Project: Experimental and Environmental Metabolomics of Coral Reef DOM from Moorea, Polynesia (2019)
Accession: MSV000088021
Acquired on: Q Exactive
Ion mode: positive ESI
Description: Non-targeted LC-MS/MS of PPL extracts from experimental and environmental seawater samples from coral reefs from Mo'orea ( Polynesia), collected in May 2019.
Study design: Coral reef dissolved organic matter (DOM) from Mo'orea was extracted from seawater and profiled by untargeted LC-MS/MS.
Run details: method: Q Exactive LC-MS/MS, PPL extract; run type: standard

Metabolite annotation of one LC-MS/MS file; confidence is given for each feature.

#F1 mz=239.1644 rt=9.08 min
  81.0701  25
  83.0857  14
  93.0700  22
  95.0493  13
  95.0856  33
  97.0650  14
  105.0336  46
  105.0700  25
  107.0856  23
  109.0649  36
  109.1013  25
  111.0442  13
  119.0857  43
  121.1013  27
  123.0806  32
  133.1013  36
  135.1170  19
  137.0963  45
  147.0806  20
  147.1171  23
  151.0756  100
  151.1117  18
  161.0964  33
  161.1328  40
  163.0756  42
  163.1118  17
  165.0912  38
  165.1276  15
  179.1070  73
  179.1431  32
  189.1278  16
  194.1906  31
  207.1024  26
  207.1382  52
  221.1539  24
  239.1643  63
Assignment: Ion formula C14H23O3+; adduct and structure open. Estimated probability 0.99.
Fragment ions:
  81.0701 C6H9+ (C8H14O3 lost)
  83.0857 C6H11+ (C8H12O3 lost)
  93.0700 C7H9+ (C7H14O3 lost)
  95.0493 C6H7O+ (C8H16O2 lost)
  95.0856 C7H11+ (C7H12O3 lost)
  97.0650 C6H9O+ (C8H14O2 lost)
  105.0336 C7H5O+ (C7H18O2 lost)
  105.0700 C8H9+ (C6H14O3 lost)
  107.0856 C8H11+ (C6H12O3 lost)
  109.0649 C7H9O+ (C7H14O2 lost)
  109.1013 C8H13+ (C6H10O3 lost)
  111.0442 C6H7O2+ (C8H16O lost)
  119.0857 C9H11+ (C5H12O3 lost)
  121.1013 C9H13+ (C5H10O3 lost)
  123.0806 C8H11O+ (C6H12O2 lost)
  133.1013 C10H13+ (C4H10O3 lost)
  135.1170 C10H15+ (C4H8O3 lost)
  137.0963 C9H13O+ (C5H10O2 lost)
  147.1171 C11H15+ (C3H8O3 lost)
  151.0756 C9H11O2+ (C5H12O lost)
  151.1117 C10H15O+ (C4H8O2 lost)
  161.0964 C11H13O+ (C3H10O2 lost)
  161.1328 C12H17+ (C2H6O3 lost)
  163.1118 C11H15O+ (C3H8O2 lost)
  165.0912 C10H13O2+ (C4H10O lost)
  165.1276 C11H17O+ (C3H6O2 lost)
  179.1070 C11H15O2+ (C3H8O lost)
  179.1431 C12H19O+ (C2H4O2 lost)
  189.1278 C13H17O+ (CH6O2 lost)
  207.1382 C13H19O2+ (CH4O lost)
  221.1539 C14H21O2+ (H2O lost)
  239.1643 C14H23O3+ precursor

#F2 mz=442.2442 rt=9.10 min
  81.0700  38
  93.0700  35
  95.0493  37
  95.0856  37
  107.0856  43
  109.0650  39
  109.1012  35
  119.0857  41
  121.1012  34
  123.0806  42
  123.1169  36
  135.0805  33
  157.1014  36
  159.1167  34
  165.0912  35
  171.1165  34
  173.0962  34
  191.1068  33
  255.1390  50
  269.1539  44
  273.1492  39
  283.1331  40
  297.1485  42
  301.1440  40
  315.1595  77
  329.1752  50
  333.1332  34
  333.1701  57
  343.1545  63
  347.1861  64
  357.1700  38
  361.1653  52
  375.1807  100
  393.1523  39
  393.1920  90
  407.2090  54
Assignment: Likely formula C22H32O8 ([M+NH4]+, ion C22H36NO8+). Estimated probability 0.98.
Fragment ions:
  81.0700 C6H9+
  93.0700 C7H9+
  95.0493 C6H7O+
  95.0856 C7H11+
  107.0856 C8H11+
  109.0650 C7H9O+
  109.1012 C8H13+
  119.0857 C9H11+
  121.1012 C9H13+
  123.0806 C8H11O+
  123.1169 C9H15+
  135.0805 C9H11O+
  157.1014 C12H13+
  159.1167 C12H15+
  165.0912 C10H13O2+
  171.1165 C13H15+
  173.0962 C12H13O+
  191.1068 C12H15O2+
  297.1485 C19H21O3+ (C3H15NO5 lost)
  315.1595 C19H23O4+ (C3H13NO4 lost)
  329.1752 C20H25O4+ (C2H11NO4 lost)
  333.1701 C19H25O5+ (C3H11NO3 lost)
  343.1545 C20H23O5+ (C2H13NO3 lost)
  347.1861 C20H27O5+ (C2H9NO3 lost)
  357.1700 C21H25O5+ (CH11NO3 lost)
  361.1653 C20H25O6+ (C2H11NO2 lost)
  375.1807 C21H27O6+ (CH9NO2 lost)
  393.1920 C21H29O7+ (CH7NO lost)

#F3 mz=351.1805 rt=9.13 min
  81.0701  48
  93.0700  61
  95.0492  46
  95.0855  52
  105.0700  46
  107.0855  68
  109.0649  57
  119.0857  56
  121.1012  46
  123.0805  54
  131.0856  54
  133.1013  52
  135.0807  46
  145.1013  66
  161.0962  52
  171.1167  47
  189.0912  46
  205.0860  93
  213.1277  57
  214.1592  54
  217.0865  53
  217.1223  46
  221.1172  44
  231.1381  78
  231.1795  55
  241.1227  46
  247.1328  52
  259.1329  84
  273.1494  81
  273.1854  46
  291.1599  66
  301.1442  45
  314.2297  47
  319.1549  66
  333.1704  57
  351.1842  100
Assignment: Ion formula C19H27O6+; adduct and structure open. Estimated probability 0.99.
Fragment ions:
  81.0701 C6H9+
  93.0700 C7H9+
  95.0492 C6H7O+
  95.0855 C7H11+
  105.0700 C8H9+
  107.0855 C8H11+
  109.0649 C7H9O+
  119.0857 C9H11+
  121.1012 C9H13+
  123.0805 C8H11O+
  131.0856 C10H11+
  133.1013 C10H13+
  135.0807 C9H11O+
  145.1013 C11H13+
  161.0962 C11H13O+ (C8H14O5 lost)
  171.1167 C13H15+ (C6H12O6 lost)
  189.0912 C12H13O2+ (C7H14O4 lost)
  205.0860 C12H13O3+ (C7H14O3 lost)
  213.1277 C15H17O+ (C4H10O5 lost)
  217.0865 C13H13O3+ (C6H14O3 lost)
  217.1223 C14H17O2+ (C5H10O4 lost)
  221.1172 C13H17O3+ (C6H10O3 lost)
  231.1381 C15H19O2+ (C4H8O4 lost)
  241.1227 C16H17O2+ (C3H10O4 lost)
  247.1328 C15H19O3+ (C4H8O3 lost)
  259.1329 C16H19O3+ (C3H8O3 lost)
  273.1494 C17H21O3+ (C2H6O3 lost)
  273.1854 C18H25O2+ (CH2O4 lost)
  291.1599 C17H23O4+ (C2H4O2 lost)
  301.1442 C18H21O4+ (CH6O2 lost)
  319.1549 C18H23O5+ (CH4O lost)
  333.1704 C19H25O5+ (H2O lost)
  351.1842 C19H27O6+ precursor

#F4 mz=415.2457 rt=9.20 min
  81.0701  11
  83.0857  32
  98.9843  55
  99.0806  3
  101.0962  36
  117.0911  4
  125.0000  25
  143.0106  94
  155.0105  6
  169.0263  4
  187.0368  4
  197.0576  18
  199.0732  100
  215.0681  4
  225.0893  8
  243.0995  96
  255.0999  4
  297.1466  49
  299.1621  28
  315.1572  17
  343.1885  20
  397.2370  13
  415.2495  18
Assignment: [M+H]+ of C18H39O8P; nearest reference CCCCOCCOP(=O)(OCCOCCCC)OCCOCCC(C)O, or a close isomer.
Fragment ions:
  81.0701 C6H9+
  83.0857 C6H11+
  98.9843 H4O4P+
  99.0806 C6H11O+
  101.0962 C6H13O+
  117.0911 C6H13O2+
  125.0000 C2H6O4P+
  143.0106 C2H8O5P+
  155.0105 C3H8O5P+
  169.0263 C4H10O5P+
  187.0368 C4H12O6P+
  197.0576 C6H14O5P+
  199.0732 C6H16O5P+
  215.0681 C6H16O6P+
  225.0893 C8H18O5P+ (C10H22O3 lost)
  243.0995 C8H20O6P+ (C10H20O2 lost)
  255.0999 C9H20O6P+ (C9H20O2 lost)
  297.1466 C12H26O6P+ (C6H14O2 lost)
  299.1621 C12H28O6P+ (C6H12O2 lost)
  315.1572 C12H28O7P+ (C6H12O lost)
  343.1885 C14H32O7P+ (C4H8O lost)
  415.2495 C18H40O8P+ precursor

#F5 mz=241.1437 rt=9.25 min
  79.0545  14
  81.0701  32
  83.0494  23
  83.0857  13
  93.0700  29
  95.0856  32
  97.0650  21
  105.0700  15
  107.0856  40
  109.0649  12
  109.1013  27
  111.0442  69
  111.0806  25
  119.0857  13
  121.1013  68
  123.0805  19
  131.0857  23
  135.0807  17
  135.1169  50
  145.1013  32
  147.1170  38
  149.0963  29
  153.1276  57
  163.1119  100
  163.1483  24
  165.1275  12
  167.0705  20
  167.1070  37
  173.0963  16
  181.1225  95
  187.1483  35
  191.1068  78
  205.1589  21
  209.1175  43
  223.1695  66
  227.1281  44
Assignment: Ion formula C13H21O4+; adduct and structure open. Estimated probability 0.99.
Fragment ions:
  79.0545 C6H7+ (C7H14O4 lost)
  81.0701 C6H9+ (C7H12O4 lost)
  83.0494 C5H7O+ (C8H14O3 lost)
  83.0857 C6H11+ (C7H10O4 lost)
  93.0700 C7H9+ (C6H12O4 lost)
  95.0856 C7H11+ (C6H10O4 lost)
  97.0650 C6H9O+ (C7H12O3 lost)
  105.0700 C8H9+ (C5H12O4 lost)
  107.0856 C8H11+ (C5H10O4 lost)
  109.0649 C7H9O+ (C6H12O3 lost)
  109.1013 C8H13+ (C5H8O4 lost)
  111.0442 C6H7O2+ (C7H14O2 lost)
  111.0806 C7H11O+ (C6H10O3 lost)
  119.0857 C9H11+ (C4H10O4 lost)
  121.1013 C9H13+ (C4H8O4 lost)
  123.0805 C8H11O+ (C5H10O3 lost)
  131.0857 C10H11+ (C3H10O4 lost)
  135.0807 C9H11O+ (C4H10O3 lost)
  135.1169 C10H15+ (C3H6O4 lost)
  145.1013 C11H13+ (C2H8O4 lost)
  147.1170 C11H15+ (C2H6O4 lost)
  149.0963 C10H13O+ (C3H8O3 lost)
  153.1276 C10H17O+ (C3H4O3 lost)
  163.1119 C11H15O+ (C2H6O3 lost)
  163.1483 C12H19+ (CH2O4 lost)
  165.1275 C11H17O+ (C2H4O3 lost)
  167.0705 C9H11O3+ (C4H10O lost)
  167.1070 C10H15O2+ (C3H6O2 lost)
  173.0963 C12H13O+ (CH8O3 lost)
  181.1225 C11H17O2+ (C2H4O2 lost)
  191.1068 C12H15O2+ (CH6O2 lost)
  209.1175 C12H17O3+ (CH4O lost)
  227.1281 C12H19O4+ (CH2 lost)

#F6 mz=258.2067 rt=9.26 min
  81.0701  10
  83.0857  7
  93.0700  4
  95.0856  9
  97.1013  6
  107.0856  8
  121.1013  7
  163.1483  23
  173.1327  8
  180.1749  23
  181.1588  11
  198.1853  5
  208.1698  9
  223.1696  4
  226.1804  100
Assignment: Ion formula C14H28NO3+; adduct and structure open. Likely class: Fatty Acyls. Estimated probability 1.00.
Fragment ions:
  81.0701 C6H9+ (C8H19NO3 lost)
  83.0857 C6H11+ (C8H17NO3 lost)
  93.0700 C7H9+ (C7H19NO3 lost)
  95.0856 C7H11+ (C7H17NO3 lost)
  97.1013 C7H13+ (C7H15NO3 lost)
  107.0856 C8H11+ (C6H17NO3 lost)
  121.1013 C9H13+ (C5H15NO3 lost)
  163.1483 C12H19+ (C2H9NO3 lost)
  173.1327 C13H17+ (CH11NO3 lost)
  180.1749 C12H22N+ (C2H6O3 lost)
  181.1588 C12H21O+ (C2H7NO2 lost)
  198.1853 C12H24NO+ (C2H4O2 lost)
  208.1698 C13H22NO+ (CH6O2 lost)
  223.1696 C14H23O2+ (H2O + NH3 lost)
  226.1804 C13H24NO2+ (CH4O lost)

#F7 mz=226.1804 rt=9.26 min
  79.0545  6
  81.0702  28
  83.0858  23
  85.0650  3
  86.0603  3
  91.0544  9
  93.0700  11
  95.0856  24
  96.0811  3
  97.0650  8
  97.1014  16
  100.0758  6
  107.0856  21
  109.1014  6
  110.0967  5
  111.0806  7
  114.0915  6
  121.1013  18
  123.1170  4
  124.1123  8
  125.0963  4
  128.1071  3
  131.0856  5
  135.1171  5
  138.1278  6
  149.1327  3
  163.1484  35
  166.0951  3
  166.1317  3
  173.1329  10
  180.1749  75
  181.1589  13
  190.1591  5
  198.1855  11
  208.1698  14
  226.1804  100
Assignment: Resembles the [M+H-H2O]+ spectrum of Brassylic acid (O=C(O)CCCCCCCCCCCC(=O)O, m/z 227.1642); the precursor differs by +HN -O. Ion formula C13H24NO2+. Reads as O replaced by NH (such as acid to amide). The scaffold is a hypothesis. May be an in-source fragment of F6.
Fragment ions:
  79.0545 C6H7+ (C7H17NO2 lost)
  81.0702 C6H9+ (C7H15NO2 lost)
  83.0858 C6H11+ (C7H13NO2 lost)
  85.0650 C5H9O+ (C8H15NO lost)
  91.0544 C7H7+ (C6H17NO2 lost)
  93.0700 C7H9+ (C6H15NO2 lost)
  95.0856 C7H11+ (C6H13NO2 lost)
  96.0811 C6H10N+ (C7H14O2 lost)
  97.0650 C6H9O+ (C7H15NO lost)
  97.1014 C7H13+ (C6H11NO2 lost)
  100.0758 C5H10NO+ (C8H14O lost)
  107.0856 C8H11+ (C5H13NO2 lost)
  109.1014 C8H13+ (C5H11NO2 lost)
  110.0967 C7H12N+ (C6H12O2 lost)
  111.0806 C7H11O+ (C6H13NO lost)
  114.0915 C6H12NO+ (C7H12O lost)
  121.1013 C9H13+ (C4H11NO2 lost)
  123.1170 C9H15+ (C4H9NO2 lost)
  124.1123 C8H14N+ (C5H10O2 lost)
  125.0963 C8H13O+ (C5H11NO lost)
  128.1071 C7H14NO+ (C6H10O lost)
  131.0856 C10H11+ (C3H13NO2 lost)
  135.1171 C10H15+ (C3H9NO2 lost)
  138.1278 C9H16N+ (C4H8O2 lost)
  149.1327 C11H17+ (C2H7NO2 lost)
  163.1484 C12H19+ (CH5NO2 lost)
  173.1329 C13H17+ (2 H2O + NH3 lost)
  180.1749 C12H22N+ (CH2O2 lost)
  181.1589 C12H21O+ (CH3NO lost)
  190.1591 C13H20N+ (2 H2O lost)
  208.1698 C13H22NO+ (H2O lost)
  226.1804 C13H24NO2+ precursor

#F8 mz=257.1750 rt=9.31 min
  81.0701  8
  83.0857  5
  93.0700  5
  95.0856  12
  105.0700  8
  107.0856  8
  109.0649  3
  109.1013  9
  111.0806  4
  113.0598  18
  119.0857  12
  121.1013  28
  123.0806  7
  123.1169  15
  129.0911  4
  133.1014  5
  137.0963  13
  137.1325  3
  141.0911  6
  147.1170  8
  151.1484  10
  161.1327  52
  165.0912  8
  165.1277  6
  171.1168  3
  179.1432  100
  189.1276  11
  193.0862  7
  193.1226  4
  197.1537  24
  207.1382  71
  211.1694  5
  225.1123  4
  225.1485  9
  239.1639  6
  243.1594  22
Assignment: Ion formula C14H25O4+; adduct and structure open. Estimated probability 1.00.
Fragment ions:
  81.0701 C6H9+ (C8H16O4 lost)
  83.0857 C6H11+ (C8H14O4 lost)
  93.0700 C7H9+ (C7H16O4 lost)
  95.0856 C7H11+ (C7H14O4 lost)
  105.0700 C8H9+ (C6H16O4 lost)
  107.0856 C8H11+ (C6H14O4 lost)
  109.1013 C8H13+ (C6H12O4 lost)
  113.0598 C6H9O2+ (C8H16O2 lost)
  119.0857 C9H11+ (C5H14O4 lost)
  121.1013 C9H13+ (C5H12O4 lost)
  123.0806 C8H11O+ (C6H14O3 lost)
  123.1169 C9H15+ (C5H10O4 lost)
  133.1014 C10H13+ (C4H12O4 lost)
  137.0963 C9H13O+ (C5H12O3 lost)
  141.0911 C8H13O2+ (C6H12O2 lost)
  147.1170 C11H15+ (C3H10O4 lost)
  151.1484 C11H19+ (C3H6O4 lost)
  161.1327 C12H17+ (C2H8O4 lost)
  165.1277 C11H17O+ (C3H8O3 lost)
  179.1432 C12H19O+ (C2H6O3 lost)
  189.1276 C13H17O+ (CH8O3 lost)
  193.1226 C12H17O2+ (C2H8O2 lost)
  197.1537 C12H21O2+ (C2H4O2 lost)
  207.1382 C13H19O2+ (CH6O2 lost)
  211.1694 C13H23O2+ (CH2O2 lost)
  225.1485 C13H21O3+ (CH4O lost)
  239.1639 C14H23O3+ (H2O lost)
  243.1594 C13H23O4+ (CH2 lost)
